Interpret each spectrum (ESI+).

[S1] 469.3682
55.0552: 154 = C4H7+
69.0707: 222 = C5H9+
81.0707: 162 = C6H9+
83.0863: 149 = C6H11+
91.0548: 128 = C7H7+
93.0705: 253 = C7H9+
95.0862: 414 = C7H11+
105.0704: 134 = C8H9+
107.0860: 154 = C8H11+
119.0859: 128 = C9H11+
131.0858: 120 = C10H11+
357.2786: 165 = C24H37O2+
451.3575: 371 = C31H47O2+ loss of H2O
469.3684: 999 = precursor
What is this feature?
Ion formula C31H49O3+; adduct and structure open. CE 27.5.

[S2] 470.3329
55.0551: 187 = C4H7+
69.0707: 518 = C5H9+
81.0706: 385 = C6H9+
89.0604: 396 = C4H9O2+
93.0705: 334 = C7H9+
95.0861: 246 = C7H11+
97.0653: 176 = C6H9O+
97.1017: 190 = C7H13+
121.1014: 395 = C9H13+
133.0861: 360 = C6H13O3+
139.1119: 999 = C9H15O+
157.1225: 632 = C9H17O2+
183.1382: 746 = C11H19O2+
201.1484: 178 = C11H21O3+
What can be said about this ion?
C22H48NO9+; most likely C22H44O9 as [M+NH4]+. No structure assigned. Class: Fatty Acyls. CE 27.5.

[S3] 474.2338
55.0552: 45 = C4H7+
57.0708: 172 = C4H9+
149.0235: 999 = C8H5O3+
175.0759: 42 = C11H11O2+
203.0706: 58 = C12H11O3+
205.0863: 72 = C12H13O3+
277.1436: 298 = C16H21O4+
Annotation?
C22H36NO10+; most likely C22H32O10 as [M+NH4]+. No structure assigned. CE 27.5.

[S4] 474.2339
57.0708: 215 = C4H9+
149.0236: 999 = C8H5O3+
205.0863: 119 = C12H13O3+
277.1437: 130 = C16H21O4+
Which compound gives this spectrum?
C22H36NO10+; most likely C22H32O10 as [M+NH4]+. No structure assigned. CE 27.5.

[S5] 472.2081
91.0550: 51 = C7H7+
93.0706: 56 = C7H9+
134.0965: 41 = C9H12N+
162.0916: 262 = C10H12NO+
178.0865: 70 = C10H12NO2+
180.1021: 224 = C10H14NO2+
190.0862: 52 = C11H12NO2+
208.0970: 530 = C11H14NO3+
265.1186: 999 = C13H17N2O4+
289.1187: 70 = C15H17N2O4+
313.1187: 63 = C17H17N2O4+
454.1982: 100 = C24H28N3O6+ loss of H2O
472.2085: 395 = precursor
What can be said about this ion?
Ion formula C24H30N3O7+; adduct and structure open. CE 27.5.
